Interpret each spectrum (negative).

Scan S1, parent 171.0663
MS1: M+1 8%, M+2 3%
41.9987 34.4
44.0554 17.7
73.0294 42.1 = C3H5O2-
85.0293 22.4 = C4H5O2-
114.0196 18.5
127.0768 100.0 = C7H11O2-
132.1191 17.1
171.0665 51.9 = C8H11O4- (precursor)
Result: Composition C8H11O4-; not identified further. tR 547 s. Energy setting: 30.

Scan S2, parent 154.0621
41.9985 100.0 = CNO-
95.9746 34.0
112.0412 75.4 = C5H6NO2-
129.9215 41.6
136.9365 40.7
Result: Composition C6H8N3O2-; not identified further. tR 552 s. Energy setting: 30.

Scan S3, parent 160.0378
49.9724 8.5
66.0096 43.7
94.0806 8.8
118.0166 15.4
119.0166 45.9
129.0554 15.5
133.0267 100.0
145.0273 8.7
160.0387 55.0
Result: Ion C5H2N7-, likely [M-H]- of C5H3N7; structure open. tR 535 s. Energy setting: 30.
Candidates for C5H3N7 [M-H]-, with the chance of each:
N#CNc1nc(N)nc(C#N)n1 (in silico) (0.06)
[4-(cyanoamino)-1,3,5-triazin-2-yl]cyanamide, N#CNc1ncnc(NC#N)n1 (0.06)
something else (0.88)

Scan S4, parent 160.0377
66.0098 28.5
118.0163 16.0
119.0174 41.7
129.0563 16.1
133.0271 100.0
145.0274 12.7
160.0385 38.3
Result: Ion C5H2N7-, likely [M-H]- of C5H3N7; structure open. tR 541 s. Energy setting: 30.
Candidates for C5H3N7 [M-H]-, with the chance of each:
N#CNc1nc(N)nc(C#N)n1 (in silico) (0.06)
[4-(cyanoamino)-1,3,5-triazin-2-yl]cyanamide, N#CNc1ncnc(NC#N)n1 (0.06)
something else (0.88)

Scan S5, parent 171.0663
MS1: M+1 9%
41.9986 47.4
45.9205 25.8
73.0294 55.7 = C3H5O2-
89.0353 26.1
127.0767 100.0 = C7H11O2-
171.0664 76.2 = C8H11O4- (precursor)
Result: Ion C8H11O4-, likely [M-H]- of C8H12O4; structure open. tR 542 s. Energy setting: 30.
Candidates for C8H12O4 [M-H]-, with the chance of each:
2,5-dimethylhex-2-enedioic acid, CC(=CCC(C)C(=O)O)C(=O)O (0.15)
1,3-Cyclohexanedicarboxylic acid, O=C(O)C1CCCC(C(=O)O)C1 (0.07)
1,2,3-trimethylcyclopropane-1,2-dicarboxylic acid, CC1C(C)(C(=O)O)C1(C)C(=O)O (0.06)
something else (0.72)

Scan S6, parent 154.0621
41.9985 100.0 = CNO-
98.9109 60.2
110.0249 90.5 = C5H4NO2-
111.0198 73.4 = C4H3N2O2-
Result: Composition C6H8N3O2-; not identified further. tR 547 s. Energy setting: 30.

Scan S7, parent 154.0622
41.9985 100.0 = CNO-
66.0097 38.1
68.0138 43.1 = C3H2NO-
96.9596 42.7
110.0243 40.5 = C5H4NO2-
111.0204 73.8 = C4H3N2O2-
111.0450 51.1
112.0399 40.7 = C5H6NO2-
112.0517 93.8 = C4H6N3O-
124.0163 89.5
136.9375 59.3
154.0633 83.3 = C6H8N3O2- (precursor)
Result: Composition C6H8N3O2-; not identified further. tR 540 s. Energy setting: 30.

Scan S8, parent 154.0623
41.9985 100.0 = CNO-
97.0285 39.1
110.0254 46.2 = C5H4NO2-
111.0208 62.2 = C4H3N2O2-
112.0416 53.8
112.0523 55.6 = C4H6N3O-
136.9377 42.6
154.0636 87.4 = C6H8N3O2- (precursor)
Result: Composition C6H8N3O2-; not identified further. tR 534 s. Energy setting: 30.

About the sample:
MS platform: Thermo Orbitrap Exploris 120
Sample: run type: pooled QC; chromatography: HILIC; ACQUITY UPLC BEH Amide (150 x 2.1 mm, 1.7 μm); material: Tumor cells
Title: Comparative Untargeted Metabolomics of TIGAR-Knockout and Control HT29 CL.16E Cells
